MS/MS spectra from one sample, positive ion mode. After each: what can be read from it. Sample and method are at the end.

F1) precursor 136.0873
54.034 8 C3H4N+
55.030 7 C2H3N2+
55.042 9
56.050 9 C3H6N+
68.050 21 C4H6N+
69.045 11 C3H5N2+
83.061 8 C4H7N2+
93.045 12 C5H5N2+
94.053 9 C5H6N2+•
95.060 59 C5H7N2+
96.056 42 C4H6N3+
96.068 24
97.040 7
97.076 8 C5H9N2+
107.086 7
108.068 7 C6H8N2+•
109.076 40 C6H9N2+
110.072 13 C5H8N3+
111.055 46
121.076 5
134.072 12
136.087 100 C7H10N3+ precursor
-> Composition C7H10N3+; not identified further. Confidence 0.94. Observed at 427 s.

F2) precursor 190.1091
67.029 13 C3H3N2+
80.050 11 C5H6N+
81.045 12 C4H5N2+
107.060 35 C6H7N2+
108.056 17 C5H6N3+
108.904 12
109.076 14 C6H9N2+
110.071 11 C5H8N3+
119.049 17
122.071 14 C6H8N3+
124.087 13 C6H10N3+
132.988 14
134.071 9 C7H8N3+
136.087 11 C7H10N3+
148.087 30 C8H10N3+
149.082 100 C7H9N4+
150.090 22 C7H10N4+•
150.103 16 C8H12N3+
151.098 10 C7H11N4+
163.098 12 C8H11N4+
173.082 22 C9H9N4+
190.109 33 C9H12N5+ precursor
-> Composition C9H12N5+; not identified further. Confidence 0.99. Observed at 427 s.

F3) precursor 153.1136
56.050 5 C3H6N+
59.061 5 C2H7N2+
68.050 6 C4H6N+
69.045 5 C3H5N2+
70.065 25 C4H8N+
71.061 14 C3H7N2+
72.081 9 C4H10N+
83.061 7 C4H7N2+
85.076 17 C4H9N2+
95.060 22 C5H7N2+
97.076 7 C5H9N2+
98.071 3
109.076 10 C6H9N2+
110.071 32 C5H8N3+
111.079 24
111.092 39 C6H11N2+
112.087 100 C5H10N3+
113.090 4
114.103 7 C5H12N3+
122.071 4 C6H8N3+
136.087 25 C7H10N3+
153.114 67 C7H13N4+ precursor
-> Composition C7H13N4+; not identified further. Confidence 1.00. Observed at 430 s.

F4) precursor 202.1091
68.050 7 C4H6N+
79.029 11 C4H3N2+
91.889 3
93.045 11 C5H5N2+
95.060 4 C5H7N2+
119.061 4
120.056 14 C6H6N3+
121.064 8
122.072 6 C6H8N3+
124.087 4 C6H10N3+
128.144 37
129.147 5
134.072 8 C7H8N3+
144.056 3
161.082 100 C8H9N4+
162.078 5 C7H8N5+
162.085 7
162.907 25
163.098 7 C8H11N4+
175.098 4 C9H11N4+
179.093 20
202.109 39 C10H12N5+ precursor
-> Composition C10H12N5+; not identified further. Confidence 0.98. Observed at 434 s.

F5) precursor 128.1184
59.061 27 C2H7N2+
60.045 17
70.065 49 C4H8N+
83.061 8 C4H7N2+
85.076 36 C4H9N2+
111.092 100 C6H11N2+
112.095 6
128.118 13 C6H14N3+ precursor
-> Composition C6H14N3+; not identified further. Confidence 1.00. Observed at 435 s.
Chance of each structure for C6H13N3 [M+H]+: 2-(2-methyl-4,5-dihydroimidazol-1-yl)ethanamine, CC1=NCCN1CCN, p=0.10; none of these, p=0.90

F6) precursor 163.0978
54.034 36 C3H4N+
80.037 4
81.045 38 C4H5N2+
82.053 41
83.061 7 C4H7N2+
95.060 10 C5H7N2+
96.056 4
97.076 13 C5H9N2+
98.071 4 C4H8N3+
107.061 4 C6H7N2+
120.056 4 C6H6N3+
121.064 13 C6H7N3+•
121.076 7 C7H9N2+
122.072 100 C6H8N3+
123.067 9 C5H7N4+
123.075 7
123.079 43 C6H9N3+•
124.087 10 C6H10N3+
136.087 31 C7H10N3+
140.082 16
148.087 7
163.098 77 C8H11N4+ precursor
-> Composition C8H11N4+; not identified further. Confidence 1.00. Observed at 435 s.

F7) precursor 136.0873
54.034 7 C3H4N+
55.030 9 C2H3N2+
55.042 8
56.050 11 C3H6N+
68.050 17 C4H6N+
69.045 7 C3H5N2+
81.045 4 C4H5N2+
83.061 7 C4H7N2+
93.045 12 C5H5N2+
94.053 7 C5H6N2+•
95.060 55 C5H7N2+
96.056 35 C4H6N3+
96.068 24
97.076 7 C5H9N2+
108.056 4 C5H6N3+
108.068 7 C6H8N2+•
109.076 43 C6H9N2+
110.071 8 C5H8N3+
111.055 20
121.076 4
134.072 11
136.087 100 C7H10N3+ precursor
-> Composition C7H10N3+; not identified further. Confidence 0.94. Observed at 437 s.

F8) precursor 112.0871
54.034 8 C3H4N+
56.050 3 C3H6N+
58.066 6 C3H8N+
68.050 7 C4H6N+
69.045 5 C3H5N2+
70.065 38 C4H8N+
71.061 16 C3H7N2+
72.081 3 C4H10N+
83.061 61 C4H7N2+
85.076 9 C4H9N2+
89.002 2
94.065 2
95.060 13 C5H7N2+
96.081 11
110.071 4
112.087 100 C5H10N3+ precursor
-> Composition C5H10N3+; not identified further. Confidence 1.00. Observed at 438 s.

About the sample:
Species: Mus musculus
Instrument: Q Exactive
Treatment: mono-colonized with Lactobacillus rhamnosus
Material: feces
Project: Mono-Colonized GF Reporter Mice
